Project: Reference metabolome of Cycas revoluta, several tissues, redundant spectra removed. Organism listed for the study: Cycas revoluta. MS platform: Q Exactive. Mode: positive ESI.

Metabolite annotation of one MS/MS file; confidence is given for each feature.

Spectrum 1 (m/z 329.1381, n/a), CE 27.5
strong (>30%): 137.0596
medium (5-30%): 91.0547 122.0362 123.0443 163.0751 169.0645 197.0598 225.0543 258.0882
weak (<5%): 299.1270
The ion is C19H21O5+.
Peaks:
299.1270: C18H19O4+ (loss of CH2O)
258.0882: C15H14O4+•
225.0543: C14H9O3+ (loss of C5H12O2)
197.0598: C13H9O2+ (loss of C6H12O3)
169.0645: C12H9O+ (loss of C7H12O4)
163.0751: C10H11O2+ (loss of C9H10O3)
137.0596: C8H9O2+ (loss of C11H12O3)
123.0443: C7H7O2+
91.0547: C7H7+

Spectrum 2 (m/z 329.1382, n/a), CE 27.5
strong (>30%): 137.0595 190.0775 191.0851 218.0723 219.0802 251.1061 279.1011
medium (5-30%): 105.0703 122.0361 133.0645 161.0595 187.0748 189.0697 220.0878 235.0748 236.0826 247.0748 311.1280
The ion is C19H21O5+.
Peaks:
311.1280: C19H19O4+ (loss of H2O)
279.1011: C18H15O3+ (loss of CH6O2)
251.1061: C17H15O2+ (loss of C2H6O3)
247.0748: C17H11O2+ (loss of C2H10O3)
236.0826: C16H12O2+•
235.0748: C16H11O2+ (loss of C3H10O3)
220.0878: C16H12O+•
219.0802: C16H11O+ (loss of C3H10O4)
218.0723: C16H10O+•
191.0851: C15H11+ (loss of C4H10O5)
190.0775: C15H10+•
187.0748: C12H11O2+ (loss of C7H10O3)
161.0595: C10H9O2+ (loss of C9H12O3)
137.0595: C8H9O2+ (loss of C11H12O3)
133.0645: C9H9O+ (loss of C10H12O4)
122.0361: C7H6O2+•
105.0703: C8H9+

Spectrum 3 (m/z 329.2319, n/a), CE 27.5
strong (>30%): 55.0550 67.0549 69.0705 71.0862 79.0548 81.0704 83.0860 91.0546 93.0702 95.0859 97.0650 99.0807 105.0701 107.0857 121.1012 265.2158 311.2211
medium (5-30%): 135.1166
The ion is C18H33O5+.
Peaks:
311.2211: C18H31O4+ (loss of H2O)
265.2158: C17H29O2+ (loss of CH2O2 + H2O)
135.1166: C10H15+ (loss of C8H18O5)
121.1012: C9H13+
107.0857: C8H11+
105.0701: C8H9+
99.0807: C6H11O+
97.0650: C6H9O+
95.0859: C7H11+
93.0702: C7H9+
91.0546: C7H7+
83.0860: C6H11+
81.0704: C6H9+
79.0548: C6H7+
71.0862: C5H11+
69.0705: C5H9+
67.0549: C5H7+
55.0550: C4H7+

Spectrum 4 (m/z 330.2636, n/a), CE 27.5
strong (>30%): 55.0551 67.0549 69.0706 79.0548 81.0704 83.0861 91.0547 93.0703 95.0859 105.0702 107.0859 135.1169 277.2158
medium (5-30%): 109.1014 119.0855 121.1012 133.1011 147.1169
Likely formula C18H32O4 ([M+NH4]+, ion C18H36NO4+). Likely class: Fatty Acyls.
Peaks:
277.2158: C18H29O2+ (loss of 2 H2O + NH3)
147.1169: C11H15+ (loss of C7H21NO4)
135.1169: C10H15+ (loss of C8H21NO4)
133.1011: C10H13+ (loss of C8H23NO4)
121.1012: C9H13+
119.0855: C9H11+
109.1014: C8H13+
107.0859: C8H11+
105.0702: C8H9+
95.0859: C7H11+
93.0703: C7H9+
91.0547: C7H7+
83.0861: C6H11+
81.0704: C6H9+
79.0548: C6H7+
69.0706: C5H9+
67.0549: C5H7+
55.0551: C4H7+

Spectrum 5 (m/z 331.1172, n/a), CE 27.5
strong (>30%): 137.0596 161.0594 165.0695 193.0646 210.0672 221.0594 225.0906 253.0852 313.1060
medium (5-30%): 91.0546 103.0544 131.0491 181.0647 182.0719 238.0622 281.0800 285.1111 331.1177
Likely formula C18H18O6 ([M+H]+, ion C18H19O6+).
Peaks:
331.1177: precursor
313.1060: C18H17O5+ (loss of H2O)
281.0800: C17H13O4+ (loss of CH6O2)
253.0852: C16H13O3+ (loss of C2H6O3)
238.0622: C15H10O3+•
225.0906: C15H13O2+ (loss of C3H6O4)
221.0594: C15H9O2+ (loss of C3H10O4)
210.0672: C14H10O2+•
193.0646: C14H9O+ (loss of C4H10O5)
182.0719: C13H10O+•
181.0647: C13H9O+ (loss of C5H10O5)
165.0695: C13H9+ (loss of C5H10O6)
161.0594: C10H9O2+ (loss of C8H10O4)
137.0596: C8H9O2+ (loss of C10H10O4)
131.0491: C9H7O+
103.0544: C8H7+
91.0546: C7H7+
Possible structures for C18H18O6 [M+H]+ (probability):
Ficusal, COc1cc(C2Oc3c(OC)cc(C=O)cc3C2CO)ccc1O (0.34)
COc1cc(O)cc(C2Oc3c(OC)cc(C=O)cc3C2CO)c1 (0.05)
3,4-bis(4-hydroxy-3-methoxyphenyl)oxolan-2-one, COc1cc(C2COC(=O)C2c2ccc(O)c(OC)c2)ccc1O (0.05)
none of these (0.56)

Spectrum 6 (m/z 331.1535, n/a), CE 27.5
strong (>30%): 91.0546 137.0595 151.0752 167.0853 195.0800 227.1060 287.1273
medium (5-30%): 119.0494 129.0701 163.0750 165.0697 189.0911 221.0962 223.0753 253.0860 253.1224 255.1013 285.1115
Likely formula C19H22O5 ([M+H]+, ion C19H23O5+).
Peaks:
287.1273: C17H19O4+ (loss of C2H4O)
285.1115: C17H17O4+ (loss of C2H6O)
255.1013: C16H15O3+ (loss of C3H8O2)
253.1224: C17H17O2+ (loss of C2H6O3)
253.0860: C16H13O3+ (loss of C3H10O2)
227.1060: C15H15O2+ (loss of C4H8O3)
221.0962: C16H13O+ (loss of C3H10O4)
195.0800: C14H11O+ (loss of C5H12O4)
189.0911: C12H13O2+ (loss of C7H10O3)
167.0853: C13H11+ (loss of C6H12O5)
165.0697: C13H9+ (loss of C6H14O5)
163.0750: C10H11O2+ (loss of C9H12O3)
151.0752: C9H11O2+ (loss of C10H12O3)
137.0595: C8H9O2+ (loss of C11H14O3)
129.0701: C10H9+
119.0494: C8H7O+
91.0546: C7H7+

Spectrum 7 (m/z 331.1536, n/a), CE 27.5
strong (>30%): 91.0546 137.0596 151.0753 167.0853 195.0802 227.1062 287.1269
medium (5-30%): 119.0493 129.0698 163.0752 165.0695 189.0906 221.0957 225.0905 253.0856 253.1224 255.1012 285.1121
The ion is C19H23O5+.
Peaks:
287.1269: C17H19O4+ (loss of C2H4O)
285.1121: C17H17O4+ (loss of C2H6O)
255.1012: C16H15O3+ (loss of C3H8O2)
253.1224: C17H17O2+ (loss of C2H6O3)
253.0856: C16H13O3+ (loss of C3H10O2)
227.1062: C15H15O2+ (loss of C4H8O3)
225.0905: C15H13O2+ (loss of C4H10O3)
221.0957: C16H13O+ (loss of C3H10O4)
195.0802: C14H11O+ (loss of C5H12O4)
189.0906: C12H13O2+ (loss of C7H10O3)
167.0853: C13H11+ (loss of C6H12O5)
165.0695: C13H9+ (loss of C6H14O5)
163.0752: C10H11O2+ (loss of C9H12O3)
151.0753: C9H11O2+ (loss of C10H12O3)
137.0596: C8H9O2+ (loss of C11H14O3)
129.0698: C10H9+
119.0493: C8H7O+
91.0546: C7H7+

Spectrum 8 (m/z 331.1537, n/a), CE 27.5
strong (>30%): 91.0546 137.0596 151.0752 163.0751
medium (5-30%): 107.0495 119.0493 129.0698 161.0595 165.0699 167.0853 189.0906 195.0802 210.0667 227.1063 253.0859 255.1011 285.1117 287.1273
The ion is C19H23O5+.
Peaks:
287.1273: C17H19O4+ (loss of C2H4O)
285.1117: C17H17O4+ (loss of C2H6O)
255.1011: C16H15O3+ (loss of C3H8O2)
253.0859: C16H13O3+ (loss of C3H10O2)
227.1063: C15H15O2+ (loss of C4H8O3)
195.0802: C14H11O+ (loss of C5H12O4)
189.0906: C12H13O2+ (loss of C7H10O3)
167.0853: C13H11+ (loss of C6H12O5)
165.0699: C13H9+ (loss of C6H14O5)
163.0751: C10H11O2+ (loss of C9H12O3)
161.0595: C10H9O2+ (loss of C9H14O3)
151.0752: C9H11O2+ (loss of C10H12O3)
137.0596: C8H9O2+ (loss of C11H14O3)
129.0698: C10H9+
119.0493: C8H7O+
107.0495: C7H7O+
91.0546: C7H7+

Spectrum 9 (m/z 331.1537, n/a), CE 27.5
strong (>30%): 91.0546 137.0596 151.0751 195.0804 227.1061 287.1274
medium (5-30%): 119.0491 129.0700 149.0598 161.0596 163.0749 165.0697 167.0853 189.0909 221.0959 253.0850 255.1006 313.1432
The ion is C19H23O5+.
Peaks:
313.1432: C19H21O4+ (loss of H2O)
287.1274: C17H19O4+ (loss of C2H4O)
227.1061: C15H15O2+ (loss of C4H8O3)
221.0959: C16H13O+ (loss of C3H10O4)
195.0804: C14H11O+ (loss of C5H12O4)
189.0909: C12H13O2+ (loss of C7H10O3)
167.0853: C13H11+ (loss of C6H12O5)
165.0697: C13H9+ (loss of C6H14O5)
163.0749: C10H11O2+ (loss of C9H12O3)
161.0596: C10H9O2+ (loss of C9H14O3)
151.0751: C9H11O2+ (loss of C10H12O3)
149.0598: C9H9O2+ (loss of C10H14O3)
137.0596: C8H9O2+ (loss of C11H14O3)
129.0700: C10H9+
119.0491: C8H7O+
91.0546: C7H7+

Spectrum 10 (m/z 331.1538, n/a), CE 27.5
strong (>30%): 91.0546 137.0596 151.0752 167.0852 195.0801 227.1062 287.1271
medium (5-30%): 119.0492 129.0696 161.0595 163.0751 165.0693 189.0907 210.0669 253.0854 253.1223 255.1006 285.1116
Likely formula C19H22O5 ([M+H]+, ion C19H23O5+).
Peaks:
287.1271: C17H19O4+ (loss of C2H4O)
285.1116: C17H17O4+ (loss of C2H6O)
253.1223: C17H17O2+ (loss of C2H6O3)
253.0854: C16H13O3+ (loss of C3H10O2)
227.1062: C15H15O2+ (loss of C4H8O3)
210.0669: C14H10O2+•
195.0801: C14H11O+ (loss of C5H12O4)
189.0907: C12H13O2+ (loss of C7H10O3)
167.0852: C13H11+ (loss of C6H12O5)
165.0693: C13H9+ (loss of C6H14O5)
163.0751: C10H11O2+ (loss of C9H12O3)
161.0595: C10H9O2+ (loss of C9H14O3)
151.0752: C9H11O2+ (loss of C10H12O3)
137.0596: C8H9O2+ (loss of C11H14O3)
129.0696: C10H9+
119.0492: C8H7O+
91.0546: C7H7+

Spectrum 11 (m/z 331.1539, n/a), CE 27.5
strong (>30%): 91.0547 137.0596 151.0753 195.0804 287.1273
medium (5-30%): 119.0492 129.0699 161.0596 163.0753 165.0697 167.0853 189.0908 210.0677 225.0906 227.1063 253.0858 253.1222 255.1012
The ion is C19H23O5+.
Peaks:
287.1273: C17H19O4+ (loss of C2H4O)
255.1012: C16H15O3+ (loss of C3H8O2)
253.1222: C17H17O2+ (loss of C2H6O3)
253.0858: C16H13O3+ (loss of C3H10O2)
227.1063: C15H15O2+ (loss of C4H8O3)
225.0906: C15H13O2+ (loss of C4H10O3)
210.0677: C14H10O2+•
195.0804: C14H11O+ (loss of C5H12O4)
189.0908: C12H13O2+ (loss of C7H10O3)
167.0853: C13H11+ (loss of C6H12O5)
165.0697: C13H9+ (loss of C6H14O5)
163.0753: C10H11O2+ (loss of C9H12O3)
161.0596: C10H9O2+ (loss of C9H14O3)
151.0753: C9H11O2+ (loss of C10H12O3)
137.0596: C8H9O2+ (loss of C11H14O3)
129.0699: C10H9+
119.0492: C8H7O+
91.0547: C7H7+

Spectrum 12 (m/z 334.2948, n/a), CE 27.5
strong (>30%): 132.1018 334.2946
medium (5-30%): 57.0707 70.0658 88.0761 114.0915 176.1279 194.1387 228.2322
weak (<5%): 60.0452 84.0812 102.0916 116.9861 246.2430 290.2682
Likely formula C18H40NO4 ([M]+, ion C18H40NO4+).
Peaks:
334.2946: precursor
290.2682: C16H36NO3+ (loss of C2H4O)
246.2430: C14H32NO2+ (loss of C4H8O2)
228.2322: C14H30NO+ (loss of C4H10O3)
194.1387: C8H20NO4+ (loss of C10H20)
176.1279: C8H18NO3+ (loss of C10H22O)
132.1018: C6H14NO2+
114.0915: C6H12NO+
102.0916: C5H12NO+
88.0761: C4H10NO+
84.0812: C5H10N+
70.0658: C4H8N+
60.0452: C2H6NO+
57.0707: C4H9+
Possible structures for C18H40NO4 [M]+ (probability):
CCCCCCCCCC[N+](CCO)(CCO)CCOCCO (in silico) (0.18)
none of these (0.82)

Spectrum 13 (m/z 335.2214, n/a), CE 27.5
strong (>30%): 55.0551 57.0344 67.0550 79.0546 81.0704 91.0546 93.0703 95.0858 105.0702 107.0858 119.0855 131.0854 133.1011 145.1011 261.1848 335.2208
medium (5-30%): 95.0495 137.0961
Ion C20H31O4+; neutral C20H30O4, RDBE 6; structure open.
Peaks:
335.2208: precursor
261.1848: C17H25O2+ (loss of C3H6O2)
145.1011: C11H13+ (loss of C9H18O4)
137.0961: C9H13O+ (loss of C11H18O3)
133.1011: C10H13+
131.0854: C10H11+
119.0855: C9H11+
107.0858: C8H11+
105.0702: C8H9+
95.0858: C7H11+
95.0495: C6H7O+
93.0703: C7H9+
91.0546: C7H7+
81.0704: C6H9+
79.0546: C6H7+
67.0550: C5H7+
57.0344: C3H5O+
55.0551: C4H7+

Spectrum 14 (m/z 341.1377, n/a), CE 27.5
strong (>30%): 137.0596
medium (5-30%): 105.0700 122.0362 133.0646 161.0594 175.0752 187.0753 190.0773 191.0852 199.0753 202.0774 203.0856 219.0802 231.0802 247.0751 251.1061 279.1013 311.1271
The ion is C20H21O5+.
Peaks:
311.1271: C19H19O4+ (loss of CH2O)
279.1013: C18H15O3+ (loss of C2H6O2)
251.1061: C17H15O2+ (loss of C3H6O3)
247.0751: C17H11O2+ (loss of C3H10O3)
231.0802: C17H11O+ (loss of C3H10O4)
219.0802: C16H11O+ (loss of C4H10O4)
203.0856: C16H11+ (loss of C4H10O5)
199.0753: C13H11O2+ (loss of C7H10O3)
191.0852: C15H11+ (loss of C5H10O5)
187.0753: C12H11O2+ (loss of C8H10O3)
175.0752: C11H11O2+ (loss of C9H10O3)
161.0594: C10H9O2+ (loss of C10H12O3)
137.0596: C8H9O2+
133.0646: C9H9O+
122.0362: C7H6O2+•
105.0700: C8H9+

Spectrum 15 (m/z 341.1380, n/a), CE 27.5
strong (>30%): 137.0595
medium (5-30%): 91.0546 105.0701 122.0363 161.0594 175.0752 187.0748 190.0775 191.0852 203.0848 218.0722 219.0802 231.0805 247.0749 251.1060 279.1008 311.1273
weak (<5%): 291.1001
The ion is C20H21O5+.
Peaks:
311.1273: C19H19O4+ (loss of CH2O)
279.1008: C18H15O3+ (loss of C2H6O2)
251.1060: C17H15O2+ (loss of C3H6O3)
247.0749: C17H11O2+ (loss of C3H10O3)
231.0805: C17H11O+ (loss of C3H10O4)
219.0802: C16H11O+ (loss of C4H10O4)
203.0848: C16H11+ (loss of C4H10O5)
191.0852: C15H11+ (loss of C5H10O5)
187.0748: C12H11O2+ (loss of C8H10O3)
175.0752: C11H11O2+ (loss of C9H10O3)
161.0594: C10H9O2+ (loss of C10H12O3)
137.0595: C8H9O2+
122.0363: C7H6O2+•
105.0701: C8H9+
91.0546: C7H7+

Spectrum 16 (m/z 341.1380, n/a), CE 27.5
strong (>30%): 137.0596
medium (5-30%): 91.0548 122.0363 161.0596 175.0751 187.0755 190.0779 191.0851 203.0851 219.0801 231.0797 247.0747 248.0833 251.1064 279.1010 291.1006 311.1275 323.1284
The ion is C20H21O5+.
Peaks:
323.1284: C20H19O4+ (loss of H2O)
311.1275: C19H19O4+ (loss of CH2O)
291.1006: C19H15O3+ (loss of CH6O2)
279.1010: C18H15O3+ (loss of C2H6O2)
251.1064: C17H15O2+ (loss of C3H6O3)
247.0747: C17H11O2+ (loss of C3H10O3)
231.0797: C17H11O+ (loss of C3H10O4)
219.0801: C16H11O+ (loss of C4H10O4)
203.0851: C16H11+ (loss of C4H10O5)
191.0851: C15H11+ (loss of C5H10O5)
187.0755: C12H11O2+ (loss of C8H10O3)
175.0751: C11H11O2+ (loss of C9H10O3)
161.0596: C10H9O2+ (loss of C10H12O3)
137.0596: C8H9O2+
122.0363: C7H6O2+•
91.0548: C7H7+

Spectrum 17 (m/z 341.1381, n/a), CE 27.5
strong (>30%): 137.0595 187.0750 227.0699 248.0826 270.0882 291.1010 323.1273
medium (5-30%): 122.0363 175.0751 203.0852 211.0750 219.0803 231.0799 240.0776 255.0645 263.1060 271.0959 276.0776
The ion is C20H21O5+. Likely class: Furanoid lignans.
Peaks:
323.1273: C20H19O4+ (loss of H2O)
291.1010: C19H15O3+ (loss of CH6O2)
276.0776: C18H12O3+•
271.0959: C16H15O4+ (loss of C4H6O)
270.0882: C16H14O4+•
263.1060: C18H15O2+ (loss of C2H6O3)
255.0645: C15H11O4+ (loss of C5H10O)
248.0826: C17H12O2+•
240.0776: C15H12O3+•
231.0799: C17H11O+ (loss of C3H10O4)
227.0699: C14H11O3+ (loss of C6H10O2)
219.0803: C16H11O+ (loss of C4H10O4)
211.0750: C14H11O2+ (loss of C6H10O3)
203.0852: C16H11+ (loss of C4H10O5)
187.0750: C12H11O2+ (loss of C8H10O3)
175.0751: C11H11O2+ (loss of C9H10O3)
137.0595: C8H9O2+
122.0363: C7H6O2+•

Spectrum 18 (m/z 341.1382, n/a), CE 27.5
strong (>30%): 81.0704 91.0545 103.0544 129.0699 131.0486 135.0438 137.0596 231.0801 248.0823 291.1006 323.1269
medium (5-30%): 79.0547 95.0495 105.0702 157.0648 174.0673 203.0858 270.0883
The ion is C20H21O5+.
Peaks:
323.1269: C20H19O4+ (loss of H2O)
291.1006: C19H15O3+ (loss of CH6O2)
270.0883: C16H14O4+•
231.0801: C17H11O+ (loss of C3H10O4)
203.0858: C16H11+ (loss of C4H10O5)
174.0673: C11H10O2+•
157.0648: C11H9O+ (loss of C9H12O4)
137.0596: C8H9O2+
135.0438: C8H7O2+
131.0486: C9H7O+
129.0699: C10H9+
105.0702: C8H9+
103.0544: C8H7+
95.0495: C6H7O+
91.0545: C7H7+
81.0704: C6H9+
79.0547: C6H7+

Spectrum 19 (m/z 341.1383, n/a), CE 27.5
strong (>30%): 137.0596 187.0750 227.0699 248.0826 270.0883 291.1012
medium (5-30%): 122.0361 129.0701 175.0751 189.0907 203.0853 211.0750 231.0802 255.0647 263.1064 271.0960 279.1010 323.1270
The ion is C20H21O5+.
Peaks:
323.1270: C20H19O4+ (loss of H2O)
291.1012: C19H15O3+ (loss of CH6O2)
279.1010: C18H15O3+ (loss of C2H6O2)
271.0960: C16H15O4+ (loss of C4H6O)
270.0883: C16H14O4+•
263.1064: C18H15O2+ (loss of C2H6O3)
255.0647: C15H11O4+ (loss of C5H10O)
248.0826: C17H12O2+•
231.0802: C17H11O+ (loss of C3H10O4)
227.0699: C14H11O3+ (loss of C6H10O2)
211.0750: C14H11O2+ (loss of C6H10O3)
203.0853: C16H11+ (loss of C4H10O5)
189.0907: C12H13O2+ (loss of C8H8O3)
187.0750: C12H11O2+ (loss of C8H10O3)
175.0751: C11H11O2+ (loss of C9H10O3)
137.0596: C8H9O2+
129.0701: C10H9+
122.0361: C7H6O2+•

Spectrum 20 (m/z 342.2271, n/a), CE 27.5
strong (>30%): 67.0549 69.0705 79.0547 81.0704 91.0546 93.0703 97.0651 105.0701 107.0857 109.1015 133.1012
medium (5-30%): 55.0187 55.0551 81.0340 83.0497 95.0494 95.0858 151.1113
Likely formula C18H28O5 ([M+NH4]+, ion C18H32NO5+).
Peaks:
151.1113: C10H15O+ (loss of C8H17NO4)
133.1012: C10H13+
109.1015: C8H13+
107.0857: C8H11+
105.0701: C8H9+
97.0651: C6H9O+
95.0858: C7H11+
95.0494: C6H7O+
93.0703: C7H9+
91.0546: C7H7+
83.0497: C5H7O+
81.0704: C6H9+
81.0340: C5H5O+
79.0547: C6H7+
69.0705: C5H9+
67.0549: C5H7+
55.0551: C4H7+
55.0187: C3H3O+
